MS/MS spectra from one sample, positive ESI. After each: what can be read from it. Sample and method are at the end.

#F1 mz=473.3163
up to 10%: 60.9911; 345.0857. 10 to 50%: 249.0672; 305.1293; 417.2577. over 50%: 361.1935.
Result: Likely formula C29H45O3P ([M+H]+, ion C29H46O3P+). Likely class: Benzene and substituted derivatives. RT 9.0 min.
Peaks: 249.0672 C13H14O3P+; 305.1293 C17H22O3P+; 361.1935 C21H30O3P+
Possible structures for C29H45O3P [M+H]+ (probability): 25% CC(C)(C)c1ccc(OP(C)(=O)Oc2ccc(C(C)(C)C)cc2C(C)(C)C)c(C(C)(C)C)c1; 14% bis(2,4-ditert-butylphenyl) methyl phosphite, COP(Oc1ccc(C(C)(C)C)cc1C(C)(C)C)Oc1ccc(C(C)(C)C)cc1C(C)(C)C; 11% Cc1cc(C(C)(C)C)c(OP(O)Oc2ccc(C(C)(C)C)cc2C(C)(C)C)c(C(C)(C)C)c1; 50% not listed

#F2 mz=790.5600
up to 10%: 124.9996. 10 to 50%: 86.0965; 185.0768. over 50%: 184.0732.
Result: Likely formula C42H80NO10P ([M+H]+, ion C42H81NO10P+). Likely class: Glycerophospholipids. RT 9.0 min.
Peaks: 86.0965 C5H12N+; 124.9996 C2H6O4P+; 184.0732 C5H15NO4P+

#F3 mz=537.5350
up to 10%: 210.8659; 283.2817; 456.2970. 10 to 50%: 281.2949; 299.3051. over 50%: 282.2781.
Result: Likely formula C34H68N2O2 ([M+H]+, ion C34H69N2O2+). RT 11.6 min.
Peaks: 281.2949 C18H37N2+; 282.2781 C18H36NO+; 299.3051 C18H39N2O+
Possible structures for C34H68N2O2 [M+H]+ (probability): 58% N-[2-(hexadecanoylamino)ethyl]hexadecanamide, CCCCCCCCCCCCCCCC(=O)NCCNC(=O)CCCCCCCCCCCCCCC; 42% not listed

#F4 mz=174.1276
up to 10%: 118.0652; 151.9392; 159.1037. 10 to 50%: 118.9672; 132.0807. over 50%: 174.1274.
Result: Likely formula C12H15N ([M+H]+, ion C12H16N+). RT 9.4 min.
Peaks: 118.0652 C8H8N+ (loss of C4H8); 132.0807 C9H10N+ (loss of C3H6); 159.1037 C11H13N+•; 174.1274 C12H16N+ (precursor)
Possible structures for C12H15N [M+H]+ (probability): 32% 2,2,4-Trimethyl-1,2-dihydroquinoline, CC1=CC(C)(C)Nc2ccccc21; 68% not listed

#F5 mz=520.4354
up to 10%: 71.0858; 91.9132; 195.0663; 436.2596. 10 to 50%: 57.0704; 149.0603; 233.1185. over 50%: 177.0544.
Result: Likely formula C32H54O4 ([M+NH4]+, ion C32H58NO4+). RT 10.1 min.
Peaks: 57.0704 C4H9+; 71.0858 C5H11+; 149.0603 C9H9O2+; 177.0544 C10H9O3+

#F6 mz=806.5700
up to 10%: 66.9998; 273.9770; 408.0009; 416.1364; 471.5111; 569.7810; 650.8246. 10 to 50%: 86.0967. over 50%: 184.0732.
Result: phosphatidylcholine; PC 38:6; C46H80NO8P; [M+H]+. RT 9.0 min.
Peaks: 86.0967 C5H12N+; 184.0732 C5H15NO4P+

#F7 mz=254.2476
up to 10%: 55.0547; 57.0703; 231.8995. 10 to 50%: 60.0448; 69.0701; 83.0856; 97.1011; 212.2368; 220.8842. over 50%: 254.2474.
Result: Ion formula C16H32NO+; adduct and structure open. RT 11.8 min.
Peaks: 55.0547 C4H7+; 57.0703 C4H9+; 60.0448 C2H6NO+; 69.0701 C5H9+; 83.0856 C6H11+; 97.1011 C7H13+; 212.2368 C14H30N+ (loss of C2H2O); 254.2474 C16H32NO+ (precursor)

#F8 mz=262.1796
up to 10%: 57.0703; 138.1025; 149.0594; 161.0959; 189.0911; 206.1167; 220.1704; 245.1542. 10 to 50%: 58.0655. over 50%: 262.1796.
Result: Ion formula C16H24NO2+; adduct and structure open. RT 11.8 min.
Peaks: 57.0703 C4H9+; 58.0655 C3H8N+; 149.0594 C9H9O2+; 161.0959 C11H13O+; 189.0911 C12H13O2+ (loss of C4H11N); 206.1167 C12H16NO2+ (loss of C4H8); 220.1704 C14H22NO+ (loss of C2H2O); 245.1542 C16H21O2+ (loss of NH3); 262.1796 C16H24NO2+ (precursor)

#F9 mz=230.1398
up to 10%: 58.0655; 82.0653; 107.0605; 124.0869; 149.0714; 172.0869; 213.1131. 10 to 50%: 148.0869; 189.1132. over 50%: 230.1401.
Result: Ion formula C12H16N5+; adduct and structure open. Likely class: Diazines. RT 11.8 min.
Peaks: 58.0655 C3H8N+; 107.0605 C6H7N2+; 124.0869 C6H10N3+; 148.0869 C8H10N3+ (loss of C4H6N2); 172.0869 C10H10N3+ (loss of C2H6N2); 189.1132 C10H13N4+ (loss of C2H3N); 213.1131 C12H13N4+ (loss of NH3); 230.1401 C12H16N5+ (precursor)

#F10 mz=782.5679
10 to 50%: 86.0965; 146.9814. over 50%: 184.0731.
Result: Ion formula C42H82NNaO8P+; adduct and structure open. Likely class: Glycerophospholipids. RT 11.7 min.
Peaks: 86.0965 C5H12N+; 146.9814 C2H5NaO4P+

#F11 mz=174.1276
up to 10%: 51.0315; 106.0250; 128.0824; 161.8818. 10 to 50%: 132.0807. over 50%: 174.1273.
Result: Likely formula C12H15N ([M+H]+, ion C12H16N+). RT 11.7 min.
Peaks: 132.0807 C9H10N+ (loss of C3H6); 174.1273 C12H16N+ (precursor)

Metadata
Sample origin: Mus musculus
Mass spectrometer: Q Exactive
Sample metadata: sex: female; method: C18 reverse phase, positive ESI, Q Exactive; material: uterus; extract: methanol-water (1:1)
Project: ABX 3D Mouse Plates 17-21
